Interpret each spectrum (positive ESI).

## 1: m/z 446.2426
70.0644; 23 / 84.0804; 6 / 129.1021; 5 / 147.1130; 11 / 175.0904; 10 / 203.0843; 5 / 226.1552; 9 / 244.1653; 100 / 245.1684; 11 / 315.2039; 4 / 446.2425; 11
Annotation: Likely formula C19H35N5O5S ([M+H]+, ion C19H36N5O5S+). Confidence 0.99. Retention 137 s.
Peak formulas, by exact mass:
  70.0644 C4H8N+
  84.0804 C5H10N+
  129.1021 C6H13N2O+
  147.1130 C6H15N2O2+
  175.0904 C7H15N2OS+
  203.0843 C8H15N2O2S+
  226.1552 C11H20N3O2+
  244.1653 C11H22N3O3+
  315.2039 C14H27N4O4+
  446.2425 C19H36N5O5S+ (precursor)
Ranked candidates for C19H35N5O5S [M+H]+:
  CSCCC(N)C(=O)NC(C)C(=O)N1CCCC1C(=O)NC(CCCCN)C(=O)O (in silico) 0.23
  other 0.77

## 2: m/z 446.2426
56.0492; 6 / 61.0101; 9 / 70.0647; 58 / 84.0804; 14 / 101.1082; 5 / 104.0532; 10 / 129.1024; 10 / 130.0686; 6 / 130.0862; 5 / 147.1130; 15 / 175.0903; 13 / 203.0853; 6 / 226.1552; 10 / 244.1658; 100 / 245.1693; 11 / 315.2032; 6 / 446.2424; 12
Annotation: Likely formula C19H35N5O5S ([M+H]+, ion C19H36N5O5S+). Confidence 0.99. Retention 137 s.
Peak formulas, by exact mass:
  56.0492 C3H6N+
  61.0101 C2H5S+
  70.0647 C4H8N+
  84.0804 C5H10N+
  101.1082 C5H13N2+
  104.0532 C4H10NS+
  129.1024 C6H13N2O+
  130.0686 C6H12NS+
  130.0862 C6H12NO2+
  147.1130 C6H15N2O2+
  175.0903 C7H15N2OS+
  226.1552 C11H20N3O2+
  244.1658 C11H22N3O3+
  315.2032 C14H27N4O4+
  446.2424 C19H36N5O5S+ (precursor)
Ranked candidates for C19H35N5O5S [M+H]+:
  CSCCC(N)C(=O)NC(C)C(=O)N1CCCC1C(=O)NC(CCCCN)C(=O)O (in silico) 0.23
  other 0.77

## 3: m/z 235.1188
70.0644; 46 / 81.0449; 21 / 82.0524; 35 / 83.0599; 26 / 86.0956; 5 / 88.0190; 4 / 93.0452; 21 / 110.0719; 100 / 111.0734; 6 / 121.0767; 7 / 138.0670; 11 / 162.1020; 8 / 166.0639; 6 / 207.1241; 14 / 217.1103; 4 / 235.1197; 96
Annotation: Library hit: Cyclo(his-pro); C11H14N4O2; [M+H]+; O=C1NC(Cc2cnc[nH]2)C(=O)N2CCCC12. Retention 138 s.
Peak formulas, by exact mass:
  70.0644 C4H8N+ pyrrolinium (proline/pyrrolidine immonium)
  81.0449 C4H5N2+ (piece *Cc1cnc[nH]1)
  83.0599 C4H7N2+ (piece *Cc1cnc[nH]1)
  93.0452 C5H5N2+
  110.0719 C5H8N3+ histidine immonium
  121.0767 C7H9N2+
  138.0670 C6H8N3O+ (C5H7NO lost)
  162.1020 C9H12N3+ (C2H3NO2 lost)
  207.1241 C10H15N4O+ (CO lost)
  235.1197 C11H15N4O2+ (precursor)

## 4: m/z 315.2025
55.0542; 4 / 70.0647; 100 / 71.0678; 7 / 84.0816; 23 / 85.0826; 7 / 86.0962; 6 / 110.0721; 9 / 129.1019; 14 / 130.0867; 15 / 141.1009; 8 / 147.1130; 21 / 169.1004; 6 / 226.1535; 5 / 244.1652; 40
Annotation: [M+H]+ of C14H26N4O4. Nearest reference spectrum alanylprolyllysine, CC(N)C(=O)N1CCCC1C(=O)NC(CCCCN)C(=O)O; the fit is partial, so an isomer is as likely. Retention 138 s.
Peak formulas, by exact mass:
  70.0647 C4H8N+
  84.0816 C5H10N+
  129.1019 C6H13N2O+
  130.0867 C6H12NO2+
  147.1130 C6H15N2O2+
  244.1652 C11H22N3O3+ (C3H5NO lost)

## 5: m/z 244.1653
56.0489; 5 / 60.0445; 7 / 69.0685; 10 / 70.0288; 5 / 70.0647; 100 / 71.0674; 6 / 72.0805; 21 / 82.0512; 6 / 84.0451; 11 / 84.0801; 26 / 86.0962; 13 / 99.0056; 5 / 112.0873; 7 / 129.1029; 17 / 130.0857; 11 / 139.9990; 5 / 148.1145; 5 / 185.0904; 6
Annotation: Composition C11H22N3O3+; not identified further. May be an in-source fragment. Confidence 0.99. Retention 138 s.
Peak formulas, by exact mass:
  56.0489 C3H6N+
  60.0445 C2H6NO+
  70.0288 C3H4NO+
  70.0647 C4H8N+
  72.0805 C4H10N+
  84.0451 C4H6NO+
  84.0801 C5H10N+
  86.0962 C5H12N+
  112.0873 C5H10N3+
  129.1029 C6H13N2O+
  130.0857 C6H12NO2+

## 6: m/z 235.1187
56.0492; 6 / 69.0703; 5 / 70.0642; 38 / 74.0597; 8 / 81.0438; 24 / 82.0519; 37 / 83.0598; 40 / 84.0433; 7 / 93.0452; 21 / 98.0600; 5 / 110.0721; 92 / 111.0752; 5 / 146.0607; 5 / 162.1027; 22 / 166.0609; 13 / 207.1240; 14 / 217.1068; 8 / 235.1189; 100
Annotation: Level 2: Cyclo(his-pro) | C11H14N4O2 | [M+H]+ | O=C1NC(Cc2cnc[nH]2)C(=O)N2CCCC12. Retention 138 s.
Peak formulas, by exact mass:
  56.0492 C3H6N+
  70.0642 C4H8N+ pyrrolinium (proline/pyrrolidine immonium)
  83.0598 C4H7N2+ (piece *Cc1cnc[nH]1)
  93.0452 C5H5N2+
  98.0600 C5H8NO+
  110.0721 C5H8N3+ histidine immonium
  162.1027 C9H12N3+ (C2H3NO2 lost)
  166.0609 C7H8N3O2+ (C4H7N lost)
  207.1240 C10H15N4O+ (CO lost)
  235.1189 C11H15N4O2+ (precursor)

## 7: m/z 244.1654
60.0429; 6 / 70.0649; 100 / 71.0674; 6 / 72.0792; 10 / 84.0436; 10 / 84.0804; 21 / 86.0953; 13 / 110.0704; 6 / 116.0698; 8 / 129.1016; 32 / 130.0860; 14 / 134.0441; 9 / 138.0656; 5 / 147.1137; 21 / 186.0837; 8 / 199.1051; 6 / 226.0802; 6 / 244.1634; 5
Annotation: Composition C11H22N3O3+; not identified further. Class: Carboxylic acids and derivatives. May be an in-source fragment. Confidence 0.99. Retention 139 s.
Peak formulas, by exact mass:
  70.0649 C4H8N+
  84.0436 C4H6NO+
  84.0804 C5H10N+
  110.0704 C5H8N3+
  116.0698 C5H10NO2+
  129.1016 C6H13N2O+
  130.0860 C6H12NO2+
  147.1137 C6H15N2O2+ (C5H7NO lost)
  244.1634 C11H22N3O3+ (precursor)

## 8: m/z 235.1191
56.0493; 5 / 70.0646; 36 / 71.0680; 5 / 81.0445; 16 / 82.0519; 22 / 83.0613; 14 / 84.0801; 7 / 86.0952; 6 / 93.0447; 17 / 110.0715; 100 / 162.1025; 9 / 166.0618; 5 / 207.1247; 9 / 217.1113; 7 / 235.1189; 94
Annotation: Tentative: Cyclo(his-pro) (C11H14N4O2, [M+H]+), O=C1NC(Cc2cnc[nH]2)C(=O)N2CCCC12, or a close isomer. Retention 139 s.
Peak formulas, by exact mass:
  56.0493 C3H6N+
  70.0646 C4H8N+
  81.0445 C4H5N2+
  83.0613 C4H7N2+
  93.0447 C5H5N2+
  110.0715 C5H8N3+
  162.1025 C9H12N3+ (C2H3NO2 lost)
  166.0618 C7H8N3O2+ (C4H7N lost)
  207.1247 C10H15N4O+ (CO lost)
  235.1189 C11H15N4O2+ (precursor)

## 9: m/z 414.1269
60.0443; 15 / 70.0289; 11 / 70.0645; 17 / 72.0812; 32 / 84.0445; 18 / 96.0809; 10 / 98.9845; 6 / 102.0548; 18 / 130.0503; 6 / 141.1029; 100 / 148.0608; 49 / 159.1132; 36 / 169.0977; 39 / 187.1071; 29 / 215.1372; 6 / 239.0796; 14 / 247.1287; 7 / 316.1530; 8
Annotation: Likely formula C13H24N3O10P ([M+H]+, ion C13H25N3O10P+). Confidence 0.95. Retention 140 s.
Peak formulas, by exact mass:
  60.0443 C2H6NO+
  70.0289 C3H4NO+
  70.0645 C4H8N+
  72.0812 C4H10N+
  84.0445 C4H6NO+
  96.0809 C6H10N+
  98.9845 H4O4P+
  102.0548 C4H8NO2+
  130.0503 C5H8NO3+
  141.1029 C7H13N2O+
  148.0608 C5H10NO4+
  159.1132 C7H15N2O2+
  169.0977 C8H13N2O2+
  187.1071 C8H15N2O3+
  239.0796 C7H16N2O5P+
  247.1287 C10H19N2O5+
Ranked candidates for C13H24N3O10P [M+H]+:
  CC(C)C(NC(=O)C(N)COP(=O)(O)O)C(=O)NC(CCC(=O)O)C(=O)O (in silico) 0.21
  other 0.79

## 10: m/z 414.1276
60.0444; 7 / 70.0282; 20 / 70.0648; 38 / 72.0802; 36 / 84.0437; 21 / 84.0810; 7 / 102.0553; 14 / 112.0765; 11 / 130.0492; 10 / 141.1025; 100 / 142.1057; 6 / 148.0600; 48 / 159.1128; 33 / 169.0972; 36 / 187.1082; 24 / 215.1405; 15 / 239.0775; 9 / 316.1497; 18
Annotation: Likely formula C13H24N3O10P ([M+H]+, ion C13H25N3O10P+). Class: Polypeptides. Confidence 0.97. Retention 141 s.
Peak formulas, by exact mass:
  60.0444 C2H6NO+
  70.0282 C3H4NO+
  70.0648 C4H8N+
  72.0802 C4H10N+
  84.0437 C4H6NO+
  84.0810 C5H10N+
  102.0553 C4H8NO2+
  112.0765 C6H10NO+
  130.0492 C5H8NO3+
  141.1025 C7H13N2O+
  148.0600 C5H10NO4+
  159.1128 C7H15N2O2+
  169.0972 C8H13N2O2+
  187.1082 C8H15N2O3+
  316.1497 C13H22N3O6+ (H3PO4 lost)
Ranked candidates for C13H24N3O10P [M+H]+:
  CC(C)C(NC(=O)C(N)COP(=O)(O)O)C(=O)NC(CCC(=O)O)C(=O)O (in silico) 0.22
  other 0.78

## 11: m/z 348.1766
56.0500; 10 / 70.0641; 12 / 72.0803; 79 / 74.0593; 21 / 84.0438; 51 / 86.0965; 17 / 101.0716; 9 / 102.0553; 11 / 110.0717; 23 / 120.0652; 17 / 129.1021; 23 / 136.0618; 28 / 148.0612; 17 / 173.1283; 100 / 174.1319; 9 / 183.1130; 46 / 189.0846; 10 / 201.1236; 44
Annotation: Likely formula C14H25N3O7 ([M+H]+, ion C14H26N3O7+). Confidence 0.94. Retention 142 s.
Peak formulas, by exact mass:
  56.0500 C3H6N+
  72.0803 C4H10N+
  74.0593 C3H8NO+
  84.0438 C4H6NO+
  86.0965 C5H12N+
  101.0716 C4H9N2O+
  102.0553 C4H8NO2+
  110.0717 C5H8N3+
  120.0652 C4H10NO3+
  129.1021 C6H13N2O+
  148.0612 C5H10NO4+
  173.1283 C8H17N2O2+
  183.1130 C9H15N2O2+
  201.1236 C9H17N2O3+
Ranked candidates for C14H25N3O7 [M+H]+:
  Thr-Val-Glu, CC(C)C(NC(=O)C(N)C(C)O)C(=O)NC(CCC(=O)O)C(=O)O 0.53
  other 0.47

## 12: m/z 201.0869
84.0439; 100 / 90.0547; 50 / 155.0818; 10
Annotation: Composition C8H13N2O4+; not identified further. Confidence 1.00. Retention 143 s.
Peak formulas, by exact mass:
  84.0439 C4H6NO+
  90.0547 C3H8NO2+
  155.0818 C7H11N2O2+ (CH2O2 lost)

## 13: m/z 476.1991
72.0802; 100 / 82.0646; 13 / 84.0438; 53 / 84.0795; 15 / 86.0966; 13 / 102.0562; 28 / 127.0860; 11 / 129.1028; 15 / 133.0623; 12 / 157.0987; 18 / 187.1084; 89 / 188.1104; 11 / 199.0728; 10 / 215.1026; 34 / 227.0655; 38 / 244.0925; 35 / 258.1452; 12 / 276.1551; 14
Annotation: Likely formula C18H29N5O10 ([M+H]+, ion C18H30N5O10+). Confidence 0.94. Retention 143 s.
Peak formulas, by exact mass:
  72.0802 C4H10N+
  82.0646 C5H8N+
  84.0438 C4H6NO+
  86.0966 C5H12N+
  127.0860 C6H11N2O+
  129.1028 C6H13N2O+
  187.1084 C8H15N2O3+
  215.1026 C9H15N2O4+
  227.0655 C9H11N2O5+
  244.0925 C9H14N3O5+
  258.1452 C11H20N3O4+
  276.1551 C11H22N3O5+
Ranked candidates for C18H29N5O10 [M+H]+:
  CC(C)C(NC(=O)C(N)CC(=O)O)C(=O)NC(CCC(=O)O)C(=O)NC(CC(N)=O)C(=O)O (in silico) 0.20
  other 0.80

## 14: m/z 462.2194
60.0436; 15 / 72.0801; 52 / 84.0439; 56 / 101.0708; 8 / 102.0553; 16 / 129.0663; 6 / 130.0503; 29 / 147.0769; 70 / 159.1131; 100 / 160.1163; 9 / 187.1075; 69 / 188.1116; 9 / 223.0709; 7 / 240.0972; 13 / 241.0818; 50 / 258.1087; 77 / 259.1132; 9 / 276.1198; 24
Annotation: Likely formula C18H31N5O9 ([M+H]+, ion C18H32N5O9+). Class: Carboxylic acids and derivatives. Confidence 0.98. Retention 144 s.
Peak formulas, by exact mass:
  60.0436 C2H6NO+
  72.0801 C4H10N+
  84.0439 C4H6NO+
  101.0708 C4H9N2O+
  102.0553 C4H8NO2+
  129.0663 C5H9N2O2+
  130.0503 C5H8NO3+
  147.0769 C5H11N2O3+
  159.1131 C7H15N2O2+
  187.1075 C8H15N2O3+
  223.0709 C10H11N2O4+
  240.0972 C10H14N3O4+
  241.0818 C10H13N2O5+
  258.1087 C10H16N3O5+
  276.1198 C10H18N3O6+
Ranked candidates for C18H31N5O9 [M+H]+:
  CC(C)C(NC(=O)C(N)CO)C(=O)NC(CCC(=O)O)C(=O)NC(CCC(N)=O)C(=O)O (in silico) 0.13
  other 0.87

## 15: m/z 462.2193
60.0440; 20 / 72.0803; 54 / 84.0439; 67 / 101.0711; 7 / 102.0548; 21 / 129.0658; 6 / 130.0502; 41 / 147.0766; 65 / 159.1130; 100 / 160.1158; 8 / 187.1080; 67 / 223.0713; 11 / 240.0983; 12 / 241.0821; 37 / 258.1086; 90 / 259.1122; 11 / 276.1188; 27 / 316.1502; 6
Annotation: Likely formula C18H31N5O9 ([M+H]+, ion C18H32N5O9+). Confidence 0.99. Retention 144 s.
Peak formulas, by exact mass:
  60.0440 C2H6NO+
  72.0803 C4H10N+
  84.0439 C4H6NO+
  101.0711 C4H9N2O+
  102.0548 C4H8NO2+
  129.0658 C5H9N2O2+
  130.0502 C5H8NO3+
  147.0766 C5H11N2O3+
  159.1130 C7H15N2O2+
  187.1080 C8H15N2O3+
  223.0713 C10H11N2O4+
  240.0983 C10H14N3O4+
  241.0821 C10H13N2O5+
  258.1086 C10H16N3O5+
  276.1188 C10H18N3O6+
  316.1502 C13H22N3O6+
Ranked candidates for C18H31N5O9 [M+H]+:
  CC(C)C(NC(=O)C(N)CO)C(=O)NC(CCC(=O)O)C(=O)NC(CCC(N)=O)C(=O)O (in silico) 0.13
  other 0.87

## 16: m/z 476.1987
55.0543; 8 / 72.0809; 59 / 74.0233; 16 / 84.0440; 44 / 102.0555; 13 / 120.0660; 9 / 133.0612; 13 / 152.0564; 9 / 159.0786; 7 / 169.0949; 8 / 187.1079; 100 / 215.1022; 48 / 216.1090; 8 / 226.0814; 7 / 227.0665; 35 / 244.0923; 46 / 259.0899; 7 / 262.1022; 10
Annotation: Likely formula C18H29N5O10 ([M+H]+, ion C18H30N5O10+). Confidence 0.93. Retention 144 s.
Peak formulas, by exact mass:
  55.0543 C4H7+
  72.0809 C4H10N+
  74.0233 C2H4NO2+
  84.0440 C4H6NO+
  102.0555 C4H8NO2+
  120.0660 C4H10NO3+
  133.0612 C4H9N2O3+
  187.1079 C8H15N2O3+
  215.1022 C9H15N2O4+
  216.1090 C7H14N5O3+
  226.0814 C9H12N3O4+
  227.0665 C9H11N2O5+
  244.0923 C9H14N3O5+
Ranked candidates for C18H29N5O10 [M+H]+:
  CC(C)C(NC(=O)C(N)CC(=O)O)C(=O)NC(CCC(=O)O)C(=O)NC(CC(N)=O)C(=O)O (in silico) 0.20
  other 0.80

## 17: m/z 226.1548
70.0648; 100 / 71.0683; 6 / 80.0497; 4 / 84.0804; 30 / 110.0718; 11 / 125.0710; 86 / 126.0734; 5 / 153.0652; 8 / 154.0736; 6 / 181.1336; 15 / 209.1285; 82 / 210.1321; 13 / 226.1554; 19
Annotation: Likely formula C11H19N3O2 ([M+H]+, ion C11H20N3O2+). Class: Carboxylic acids and derivatives. Confidence 0.80. Retention 145 s.
Peak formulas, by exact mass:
  70.0648 C4H8N+
  80.0497 C5H6N+
  84.0804 C5H10N+
  110.0718 C5H8N3+
  125.0710 C6H9N2O+
  153.0652 C7H9N2O2+ (C4H11N lost)
  181.1336 C10H17N2O+ (CH3NO lost)
  209.1285 C11H17N2O2+ (NH3 lost)
  226.1554 C11H20N3O2+ (precursor)
Ranked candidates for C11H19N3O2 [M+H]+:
  NCCCCC1NC(=O)C2CCCN2C1=O 0.30
  other 0.70

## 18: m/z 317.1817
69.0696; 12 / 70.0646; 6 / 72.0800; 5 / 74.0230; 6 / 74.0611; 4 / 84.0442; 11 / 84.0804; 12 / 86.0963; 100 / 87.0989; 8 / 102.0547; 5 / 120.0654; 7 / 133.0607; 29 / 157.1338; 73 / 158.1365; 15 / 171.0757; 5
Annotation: Likely formula C13H24N4O5 ([M+H]+, ion C13H25N4O5+). Confidence 0.98. Retention 145 s.
Peak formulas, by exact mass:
  69.0696 C5H9+
  70.0646 C4H8N+
  72.0800 C4H10N+
  74.0230 C2H4NO2+
  74.0611 C3H8NO+
  84.0442 C4H6NO+
  84.0804 C5H10N+
  86.0963 C5H12N+
  102.0547 C4H8NO2+
  120.0654 C4H10NO3+
  133.0607 C4H9N2O3+
  157.1338 C8H17N2O+
  171.0757 C7H11N2O3+
Ranked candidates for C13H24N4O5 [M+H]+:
  Ala-Ile-Asn, CCC(C)C(NC(=O)C(C)N)C(=O)NC(CC(N)=O)C(=O)O 0.16
  other 0.84

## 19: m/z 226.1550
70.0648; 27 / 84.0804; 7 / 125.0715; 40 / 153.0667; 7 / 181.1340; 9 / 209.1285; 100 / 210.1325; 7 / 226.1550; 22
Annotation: Likely formula C11H19N3O2 ([M+H]+, ion C11H20N3O2+). Class: Carboxylic acids and derivatives. Confidence 0.82. Retention 145 s.
Peak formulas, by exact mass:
  70.0648 C4H8N+
  84.0804 C5H10N+
  125.0715 C6H9N2O+
  153.0667 C7H9N2O2+ (C4H11N lost)
  181.1340 C10H17N2O+ (CH3NO lost)
  209.1285 C11H17N2O2+ (NH3 lost)
  226.1550 C11H20N3O2+ (precursor)
Ranked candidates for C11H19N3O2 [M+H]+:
  NCCCCC1NC(=O)C2CCCN2C1=O 0.30
  other 0.70

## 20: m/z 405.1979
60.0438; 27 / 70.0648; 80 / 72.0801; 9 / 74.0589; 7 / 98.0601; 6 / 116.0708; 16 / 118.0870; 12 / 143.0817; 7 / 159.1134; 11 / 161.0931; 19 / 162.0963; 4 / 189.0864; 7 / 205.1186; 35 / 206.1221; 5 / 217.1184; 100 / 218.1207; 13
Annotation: Likely formula C16H28N4O8 ([M+H]+, ion C16H29N4O8+). Confidence 0.98. Retention 145 s.
Peak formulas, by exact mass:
  60.0438 C2H6NO+
  70.0648 C4H8N+
  72.0801 C4H10N+
  98.0601 C5H8NO+
  116.0708 C5H10NO2+
  118.0870 C5H12NO2+
  143.0817 C6H11N2O2+
  159.1134 C7H15N2O2+
  161.0931 C6H13N2O3+
  189.0864 C7H13N2O4+
  205.1186 C8H17N2O4+
  217.1184 C9H17N2O4+
Ranked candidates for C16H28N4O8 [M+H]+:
  CC(O)C(NC(=O)C1CCCN1C(=O)C(NC(=O)C(N)CO)C(C)O)C(=O)O (in silico) 0.11
  other 0.89

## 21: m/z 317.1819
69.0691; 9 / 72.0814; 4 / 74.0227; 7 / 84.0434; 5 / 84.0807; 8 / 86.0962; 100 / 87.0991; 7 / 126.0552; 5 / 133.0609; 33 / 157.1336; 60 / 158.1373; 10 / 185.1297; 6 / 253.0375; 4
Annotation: Likely formula C13H24N4O5 ([M+H]+, ion C13H25N4O5+). Confidence 0.99. Retention 145 s.
Peak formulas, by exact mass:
  69.0691 C5H9+
  72.0814 C4H10N+
  84.0807 C5H10N+
  86.0962 C5H12N+
  126.0552 C6H8NO2+
  133.0609 C4H9N2O3+
  157.1336 C8H17N2O+
Ranked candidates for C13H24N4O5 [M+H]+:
  Ala-Ile-Asn, CCC(C)C(NC(=O)C(C)N)C(=O)NC(CC(N)=O)C(=O)O 0.16
  other 0.84

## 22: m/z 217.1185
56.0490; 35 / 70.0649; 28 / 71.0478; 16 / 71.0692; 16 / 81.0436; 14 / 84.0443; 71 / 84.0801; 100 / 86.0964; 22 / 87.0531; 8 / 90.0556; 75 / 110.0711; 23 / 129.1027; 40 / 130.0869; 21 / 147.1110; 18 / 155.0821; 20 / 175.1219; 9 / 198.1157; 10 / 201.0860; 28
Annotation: Composition C9H17N2O4+; not identified further. May be an in-source fragment. Confidence 1.00. Retention 145 s.
Peak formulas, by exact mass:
  56.0490 C3H6N+
  70.0649 C4H8N+
  84.0443 C4H6NO+
  84.0801 C5H10N+
  86.0964 C5H12N+
  90.0556 C3H8NO2+
  129.1027 C6H13N2O+ (C3H4O3 lost)
  130.0869 C6H12NO2+ (C3H5NO2 lost)
  155.0821 C7H11N2O2+ (C2H6O2 lost)

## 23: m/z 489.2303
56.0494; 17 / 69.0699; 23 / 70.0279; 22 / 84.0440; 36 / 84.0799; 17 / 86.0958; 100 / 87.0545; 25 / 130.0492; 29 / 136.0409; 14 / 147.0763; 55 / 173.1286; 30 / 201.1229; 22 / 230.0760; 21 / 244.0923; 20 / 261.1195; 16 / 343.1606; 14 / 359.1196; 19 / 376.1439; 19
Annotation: Likely formula C19H32N6O9 ([M+H]+, ion C19H33N6O9+). Confidence 0.98. Retention 146 s.
Peak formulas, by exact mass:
  56.0494 C3H6N+
  69.0699 C5H9+
  70.0279 C3H4NO+
  84.0440 C4H6NO+
  84.0799 C5H10N+
  86.0958 C5H12N+
  87.0545 C3H7N2O+
  130.0492 C5H8NO3+
  147.0763 C5H11N2O3+
  173.1286 C8H17N2O2+
  201.1229 C9H17N2O3+
  230.0760 C6H10N6O4+•
  244.0923 C9H14N3O5+
  261.1195 C9H17N4O5+
  343.1606 C14H23N4O6+
  359.1196 C13H19N4O8+
Ranked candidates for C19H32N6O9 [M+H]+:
  CCC(C)C(N)C(=O)NC(CC(=O)O)C(=O)NC(CC(N)=O)C(=O)NC(CCC(N)=O)C(=O)O (in silico) 0.16
  other 0.84

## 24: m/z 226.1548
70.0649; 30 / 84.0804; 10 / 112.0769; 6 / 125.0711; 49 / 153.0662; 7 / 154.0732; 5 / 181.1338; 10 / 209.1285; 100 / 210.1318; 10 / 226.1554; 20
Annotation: Likely formula C11H19N3O2 ([M+H]+, ion C11H20N3O2+). Confidence 0.82. Retention 146 s.
Peak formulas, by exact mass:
  70.0649 C4H8N+
  84.0804 C5H10N+
  125.0711 C6H9N2O+
  153.0662 C7H9N2O2+ (C4H11N lost)
  181.1338 C10H17N2O+ (CH3NO lost)
  209.1285 C11H17N2O2+ (NH3 lost)
  226.1554 C11H20N3O2+ (precursor)
Ranked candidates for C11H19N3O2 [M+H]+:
  NCCCCC1NC(=O)C2CCCN2C1=O 0.30
  other 0.70

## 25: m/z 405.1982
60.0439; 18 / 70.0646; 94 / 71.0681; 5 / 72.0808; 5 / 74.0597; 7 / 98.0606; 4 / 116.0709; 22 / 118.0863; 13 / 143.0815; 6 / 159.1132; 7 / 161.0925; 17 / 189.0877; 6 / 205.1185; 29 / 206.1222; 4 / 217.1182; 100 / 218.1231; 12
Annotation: Likely formula C16H28N4O8 ([M+H]+, ion C16H29N4O8+). Confidence 0.98. Retention 146 s.
Peak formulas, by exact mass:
  60.0439 C2H6NO+
  70.0646 C4H8N+
  72.0808 C4H10N+
  74.0597 C3H8NO+
  98.0606 C5H8NO+
  116.0709 C5H10NO2+
  118.0863 C5H12NO2+
  143.0815 C6H11N2O2+
  159.1132 C7H15N2O2+
  161.0925 C6H13N2O3+
  189.0877 C7H13N2O4+
  205.1185 C8H17N2O4+
  217.1182 C9H17N2O4+
Ranked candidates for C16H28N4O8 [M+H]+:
  CC(O)C(NC(=O)C1CCCN1C(=O)C(NC(=O)C(N)CO)C(C)O)C(=O)O (in silico) 0.18
  other 0.82

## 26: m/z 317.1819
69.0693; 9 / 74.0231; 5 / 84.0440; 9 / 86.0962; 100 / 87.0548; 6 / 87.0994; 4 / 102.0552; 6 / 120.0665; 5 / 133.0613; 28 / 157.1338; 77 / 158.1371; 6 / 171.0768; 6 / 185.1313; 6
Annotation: Likely formula C13H24N4O5 ([M+H]+, ion C13H25N4O5+). Class: Polypeptides. Confidence 0.99. Retention 146 s.
Peak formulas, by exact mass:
  69.0693 C5H9+
  74.0231 C2H4NO2+
  84.0440 C4H6NO+
  86.0962 C5H12N+
  87.0548 C3H7N2O+
  102.0552 C4H8NO2+
  120.0665 C4H10NO3+
  133.0613 C4H9N2O3+
  157.1338 C8H17N2O+
  171.0768 C7H11N2O3+
Ranked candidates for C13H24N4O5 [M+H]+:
  Ala-Ile-Asn, CCC(C)C(NC(=O)C(C)N)C(=O)NC(CC(N)=O)C(=O)O 0.16
  other 0.84

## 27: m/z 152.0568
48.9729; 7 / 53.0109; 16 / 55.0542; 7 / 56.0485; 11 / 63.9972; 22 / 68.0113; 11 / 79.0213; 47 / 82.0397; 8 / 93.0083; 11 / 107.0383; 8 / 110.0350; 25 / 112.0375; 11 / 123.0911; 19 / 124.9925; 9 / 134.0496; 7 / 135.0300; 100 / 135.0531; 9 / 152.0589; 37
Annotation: Composition C5H6N5O+; not identified further. Class: Imidazopyrimidines. Confidence 1.00. Retention 146 s.
Peak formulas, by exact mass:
  82.0397 C3H4N3+ (C2H2N2O lost)
  93.0083 C4HN2O+ (CH5N3 lost)
  110.0350 C4H4N3O+ (CH2N2 lost)
  135.0300 C5H3N4O+ (NH3 lost)

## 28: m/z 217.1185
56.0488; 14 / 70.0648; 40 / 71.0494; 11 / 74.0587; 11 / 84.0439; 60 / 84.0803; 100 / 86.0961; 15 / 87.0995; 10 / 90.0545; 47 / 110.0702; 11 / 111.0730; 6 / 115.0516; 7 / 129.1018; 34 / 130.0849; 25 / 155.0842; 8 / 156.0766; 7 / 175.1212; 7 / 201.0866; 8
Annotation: Composition C9H17N2O4+; not identified further. May be an in-source fragment. Confidence 1.00. Retention 146 s.
Peak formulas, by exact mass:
  56.0488 C3H6N+
  70.0648 C4H8N+
  71.0494 C4H7O+
  84.0439 C4H6NO+
  84.0803 C5H10N+
  86.0961 C5H12N+
  90.0545 C3H8NO2+
  129.1018 C6H13N2O+ (C3H4O3 lost)
  201.0866 C8H13N2O4+ (CH4 lost)

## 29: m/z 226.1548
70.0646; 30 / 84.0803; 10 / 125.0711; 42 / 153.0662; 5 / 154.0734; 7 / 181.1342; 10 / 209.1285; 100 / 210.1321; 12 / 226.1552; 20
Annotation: Likely formula C11H19N3O2 ([M+H]+, ion C11H20N3O2+). Class: Carboxylic acids and derivatives. Confidence 0.82. Retention 146 s.
Peak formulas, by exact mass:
  70.0646 C4H8N+
  84.0803 C5H10N+
  125.0711 C6H9N2O+
  153.0662 C7H9N2O2+ (C4H11N lost)
  181.1342 C10H17N2O+ (CH3NO lost)
  209.1285 C11H17N2O2+ (NH3 lost)
  226.1552 C11H20N3O2+ (precursor)
Ranked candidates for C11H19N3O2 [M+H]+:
  NCCCCC1NC(=O)C2CCCN2C1=O 0.30
  other 0.70

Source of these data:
Organism or sample type: Pseudomonas aeruginosa
MS platform: timsTOF Pro
Strain: isolate ESP088
Material: bacterial cell pellet
Method: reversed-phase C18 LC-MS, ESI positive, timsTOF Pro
Extract: methanol
Medium: LB medium
Time: grown to OD600 about 2
Title: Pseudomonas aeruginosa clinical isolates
Keywords: Pseudomonas aeruginosa
